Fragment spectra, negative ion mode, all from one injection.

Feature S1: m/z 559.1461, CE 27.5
DOMINANT (> 33 %): [383.1140 [C21H19O7-]]
INTERMEDIATE (8–33 %): [110.0011 119.0505 [C8H7O-] 165.9910 286.0485 [C15H10O6-•]]
MINOR (≤ 8 %): [59.0139 [C2H3O2-] 71.0140 85.0296 99.0089 113.0245 116.9287 137.9962 139.0038 153.0195 164.9832 166.9990 167.0354 [C8H7O4-] 180.0070 189.0557 195.0662 245.0457 249.0772 277.0731 285.0414 [C15H9O6-] 355.1182 365.1024 384.1166 559.1454 [C27H27O13- (precursor)]]
Result: Likely formula C27H28O13 ([M-H]-, ion C27H27O13-). Confidence 0.97.

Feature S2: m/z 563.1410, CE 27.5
DOMINANT (> 33 %): [108.0218 [C6H4O2-•] 152.0117 [C7H4O4-•] 417.1042 [C17H21O12-] 563.1402 [C26H27O14- (precursor)]]
INTERMEDIATE (8–33 %): [109.0297 [C6H5O2-] 119.0503 [C8H7O-] 163.0404 [C9H7O3-] 329.1397 [C19H21O5-] 359.1497 [C20H23O6-] 399.0931 [C17H19O11-]]
MINOR (≤ 8 %): [59.0138 [C2H3O2-] 71.0138 [C3H3O2-] 85.0297 88.9880 96.9602 101.0244 145.0297 [C9H5O2-] 153.0181 159.0449 160.0529 167.0347 175.0769 [C11H11O2-] 178.0632 241.0717 371.1131 383.1137 503.1917 521.2014]
Result: Likely formula C26H28O14 ([M-H]-, ion C26H27O14-). Class: Organooxygen compounds. Confidence 0.95.
Candidates for C26H28O14 [M-H]-, with the chance of each: O=C(C=Cc1ccc(O)cc1)OCC1(O)COC(OC2C(Oc3ccc(O)c(C(=O)O)c3)OCC(O)C2O)C1O (in silico) 0.19; O=C(C=Cc1ccc(O)cc1)OC1(CO)COC(OC2C(Oc3ccc(O)c(C(=O)O)c3)OCC(O)C2O)C1O (in silico) 0.03; none of these 0.78

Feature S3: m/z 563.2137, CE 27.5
DOMINANT (> 33 %): [59.0139 [C2H3O2-] 473.1846 485.1822 [C26H29O9- (loss of C2H6O3)] 491.1926 [C25H31O10- (loss of C3H4O2)] 503.1928 [C26H31O10- (loss of C2H4O2)] 533.2028 [C27H33O11- (loss of CH2O)] 545.2026 [C28H33O11- (loss of H2O)]]
INTERMEDIATE (8–33 %): [71.0139 [C3H3O2-] 73.0295 [C3H5O2-] 85.0296 [C4H5O2-] 101.0245 [C4H5O3-] 281.0822 [C17H13O4-] 282.0889 283.0975 [C17H15O4-] 311.0946 314.1153 [C18H18O5-•] 315.1250 [C18H19O5-] 326.1160 [C19H18O5-•] 327.1230 329.1396 [C19H21O5-] 341.1389 [C20H21O5-] 355.1175 359.1501 [C20H23O6-] 458.1583 [C24H26O9-•] 476.1685 [C24H28O10-•] 488.1683]
MINOR (≤ 8 %): [299.0931 [C17H15O5-] 470.1584]
Result: Composition C28H35O12-; not identified further. Confidence 1.00.

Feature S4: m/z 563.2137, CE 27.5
DOMINANT (> 33 %): [359.1501 [C20H23O6-]]
INTERMEDIATE (8–33 %): [341.1395 [C20H21O5-]]
MINOR (≤ 8 %): [204.0429 327.1234 360.1536 563.2137 [C28H35O12- (precursor)]]
Result: Likely formula C28H36O12 ([M-H]-, ion C28H35O12-). Class: Lignan glycosides. Confidence 0.99.

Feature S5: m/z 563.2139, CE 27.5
DOMINANT (> 33 %): [59.0138 [C2H3O2-] 71.0138 [C3H3O2-] 73.0295 [C3H5O2-] 101.0245 [C4H5O3-] 341.1395 [C20H21O5-]]
INTERMEDIATE (8–33 %): [61.9883 83.0139 [C4H3O2-] 85.0295 [C4H5O2-] 89.0245 [C3H5O3-] 113.0246 [C5H5O3-] 160.0530 161.0456 [C6H9O5-] 162.0325 [C9H6O3-•] 177.0559 [C10H9O3-] 189.0559 [C11H9O3-] 190.0637 [C11H10O3-•] 205.0868 [C12H13O3-] 311.1282 [C19H19O4-] 503.1932 [C26H31O10- (loss of C2H4O2)]]
MINOR (≤ 8 %): [109.0296 [C6H5O2-] 119.0352 [C4H7O4-] 131.0354 [C5H7O4-] 143.0350 [C6H7O4-] 149.0457 [C5H9O5-] 172.0531 173.0607 [C11H9O2-] 296.1049 359.1503 [C20H23O6-]]
Result: Composition C28H35O12-; not identified further. Confidence 0.99.

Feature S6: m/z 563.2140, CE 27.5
DOMINANT (> 33 %): [329.1395 [C19H21O5-]]
INTERMEDIATE (8–33 %): [159.0453 [C10H7O2-] 160.0531 [C10H8O2-•] 161.0609 [C10H9O2-] 175.0765 [C11H11O2-] 178.0638 [C10H10O3-•]]
MINOR (≤ 8 %): [121.0297 [C7H5O2-] 122.0376 147.0451 150.0326 158.0376 164.0480 173.0611 174.0686 177.0556 [C10H9O3-] 192.0794 193.0870 330.1435 359.1497]
Result: Likely formula C28H36O12 ([M-H]-, ion C28H35O12-). Confidence 0.98.
Candidates for C28H36O12 [M-H]-, with the chance of each: COc1cc(CC2COC(c3ccc(OC4OC(COC(C)=O)C(O)C(O)C4O)c(OC)c3)C2CO)ccc1O 0.19; none of these 0.81

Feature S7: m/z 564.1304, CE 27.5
DOMINANT (> 33 %): [242.0823 [C14H12NO3-] 268.0616 [C15H10NO4-] 270.0773 [C15H12NO4-] 296.0566 [C16H10NO5-] 536.1358 [C31H22NO8- (loss of CO)] 564.1302 [C32H22NO9- (precursor)]]
INTERMEDIATE (8–33 %): [136.0042 163.9992 239.0713 [C15H11O3-] 265.0508 [C16H9O4-] 267.0664 [C16H11O4-] 277.2172 293.0458 [C17H9O5-] 294.0787 295.0608 [C17H11O5-] 502.1297 [C31H20NO6- (loss of CH2O3)] 520.1420 [C31H22NO7- (loss of CO2)] 546.1207 [C32H20NO8- (loss of H2O)]]
MINOR (≤ 8 %): [120.0093 135.0090 163.0036 191.9950 197.0607 [C13H9O2-] 225.0560 [C14H9O3-] 240.0665 [C14H10NO3-] 278.2208 398.0680 [C23H12NO6-] 518.1232]
Result: Precursor ion composition C32H22NO9-; no structure assigned.

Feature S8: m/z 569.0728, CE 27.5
DOMINANT (> 33 %): [151.0038 417.0618 [C23H13O8-] 569.0730 [C30H17O12- (precursor)]]
INTERMEDIATE (8–33 %): [65.0033 [C4HO-] 107.0140 117.0348 [C8H5O-] 227.0353 [C13H7O4-] 251.0353 255.0301 279.0301 297.0406 [C16H9O6-] 443.0414]
MINOR (≤ 8 %): [83.0140 [C4H3O2-] 125.0245 [C6H5O3-] 171.0451 199.0402 223.0405 241.0513 267.0303 269.0460 271.0252 280.0382 295.0255 296.0323 323.0191 418.0666]
Result: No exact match. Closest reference: 3,8'-Biapigenin, O=c1c(-c2c(O)cc(O)c3c(=O)cc(-c4ccc(O)cc4)oc23)c(-c2ccc(O)cc2)oc2cc(O)cc(O)c12 ([M-H]- 537.0827), shifted by +31.9898 (+O2). Ion C30H17O12-, neutral C30H18O12. The formula is firmer than the structure. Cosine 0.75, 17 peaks.

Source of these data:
Organism listed for the study: Scutellaria barbata
Mass spectrometer: Q Exactive
Title: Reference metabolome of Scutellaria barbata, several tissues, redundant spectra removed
